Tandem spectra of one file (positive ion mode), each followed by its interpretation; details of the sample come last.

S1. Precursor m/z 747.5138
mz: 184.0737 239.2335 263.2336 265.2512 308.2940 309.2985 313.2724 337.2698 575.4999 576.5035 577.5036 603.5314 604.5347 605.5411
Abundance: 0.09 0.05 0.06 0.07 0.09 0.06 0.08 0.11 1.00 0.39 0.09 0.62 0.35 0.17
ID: Ion C40H76O10P+, likely [M+H]+ of C40H75O10P; structure open. Class: Glycerophospholipids. Estimated probability 0.96. It comes off at 8.7 min.
Fragment ions: m/z 603.5314 C39H71O4+; m/z 575.4999 C37H67O4+; m/z 337.2698 C21H37O3+; m/z 313.2724 C19H37O3+; m/z 265.2512 C18H33O+; m/z 263.2336 C18H31O+

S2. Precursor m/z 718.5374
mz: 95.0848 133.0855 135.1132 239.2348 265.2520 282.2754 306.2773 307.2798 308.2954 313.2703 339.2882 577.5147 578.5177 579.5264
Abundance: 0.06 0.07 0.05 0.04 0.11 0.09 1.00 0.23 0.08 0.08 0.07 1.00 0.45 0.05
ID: phosphatidylethanolamine; PE 34:1; C39H76NO8P; [M+H]+. It comes off at 8.4 min.
Fragment ions: m/z 577.5147 C37H69O4+; m/z 339.2882 C21H39O3+; m/z 313.2703 C19H37O3+; m/z 306.2773 C20H36NO+; m/z 265.2520 C18H33O+; m/z 239.2348 C16H31O+; m/z 95.0848 C7H11+

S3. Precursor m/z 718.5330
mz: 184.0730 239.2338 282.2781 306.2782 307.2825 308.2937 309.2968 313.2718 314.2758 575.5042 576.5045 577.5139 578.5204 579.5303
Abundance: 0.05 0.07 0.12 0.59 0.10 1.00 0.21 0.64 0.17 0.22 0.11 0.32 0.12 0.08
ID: Ion formula C39H77NO8P+; adduct and structure open. Class: Glycerophospholipids. Estimated probability 0.95. It comes off at 9.7 min.
Fragment ions: m/z 579.5303 C37H71O4+; m/z 578.5204 C33H73NO4P+; m/z 577.5139 C37H69O4+; m/z 576.5045 C33H71NO4P+; m/z 575.5042 C37H67O4+; m/z 313.2718 C19H37O3+; m/z 308.2937 C20H38NO+; m/z 306.2782 C20H36NO+; m/z 282.2781 C18H36NO+; m/z 184.0730 C5H15NO4P+

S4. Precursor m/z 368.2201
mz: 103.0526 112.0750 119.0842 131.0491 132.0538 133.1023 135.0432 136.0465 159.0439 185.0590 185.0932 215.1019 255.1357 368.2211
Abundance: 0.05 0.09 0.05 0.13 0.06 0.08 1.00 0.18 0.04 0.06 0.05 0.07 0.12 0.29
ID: Ion formula C23H30NO3+; adduct and structure open. Class: Benzodioxoles. Estimated probability 0.99. It comes off at 7.7 min.
Fragment ions: m/z 368.2211 precursor; m/z 255.1357 C17H19O2+; m/z 185.0590 C12H9O2+; m/z 159.0439 C10H7O2+; m/z 135.0432 C8H7O2+; m/z 131.0491 C9H7O+; m/z 119.0842 C9H11+; m/z 112.0750 C6H10NO+; m/z 103.0526 C8H7+

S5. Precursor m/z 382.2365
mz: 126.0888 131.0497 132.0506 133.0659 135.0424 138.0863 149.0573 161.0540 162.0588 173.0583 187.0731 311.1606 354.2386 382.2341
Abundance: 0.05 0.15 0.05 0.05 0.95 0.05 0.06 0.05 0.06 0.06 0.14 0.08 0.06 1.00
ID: Ion formula C24H32NO3+; adduct and structure open. Class: Benzodioxoles. Estimated probability 1.00. It comes off at 7.9 min.
Fragment ions: m/z 382.2341 precursor; m/z 354.2386 C23H32NO2+ loss of CO; m/z 311.1606 C20H23O3+ loss of C4H9N; m/z 187.0731 C12H11O2+; m/z 173.0583 C11H9O2+; m/z 135.0424 C8H7O2+

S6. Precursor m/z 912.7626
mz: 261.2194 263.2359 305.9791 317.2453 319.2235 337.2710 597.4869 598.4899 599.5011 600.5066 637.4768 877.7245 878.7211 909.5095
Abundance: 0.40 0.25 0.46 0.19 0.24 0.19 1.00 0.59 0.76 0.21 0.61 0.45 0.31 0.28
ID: Ion formula C57H102NO7+; adduct and structure open. Class: Glycerolipids. Estimated probability 0.99. It comes off at 9.7 min.
Fragment ions: m/z 878.7211 C56H96NO6+ loss of CH6O; m/z 877.7245 C57H97O6+ loss of H2O + NH3; m/z 599.5011 C39H67O4+; m/z 598.4899 C39H66O4+•; m/z 597.4869 C39H65O4+; m/z 337.2710 C21H37O3+; m/z 319.2235 C20H31O3+; m/z 317.2453 C21H33O2+; m/z 263.2359 C18H31O+; m/z 261.2194 C18H29O+

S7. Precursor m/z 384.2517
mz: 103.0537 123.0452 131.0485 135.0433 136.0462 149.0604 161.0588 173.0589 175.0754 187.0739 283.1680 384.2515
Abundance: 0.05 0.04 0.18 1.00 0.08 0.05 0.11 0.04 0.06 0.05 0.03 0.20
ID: guineensine, C24H33NO3, [M+H]+, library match (level 2). SMILES CC(C)CNC(=O)C=CC=CCCCCCCC=Cc1ccc2c(c1)OCO2 Chain isomers are possible. Compound class: Organoheterocyclic compounds > Benzodioxoles. It comes off at 8.0 min.
Fragment ions: m/z 384.2515 precursor; m/z 283.1680 C19H23O2+; m/z 187.0739 C12H11O2+; m/z 175.0754 C11H11O2+; m/z 173.0589 C11H9O2+; m/z 161.0588 C10H9O2+; m/z 135.0433 C8H7O2+; m/z 131.0485 C9H7O+; m/z 103.0537 C8H7+

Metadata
Source given for the study: food metagenome
MS platform: maXis
Sample: material: food and beverage; method: C18 RP-UHPLC, Bruker maXis Impact Q-TOF, positive mode LC-MS/MS; extract: ethanol
Study: Global Foodomics dataset 3500
Keywords: food
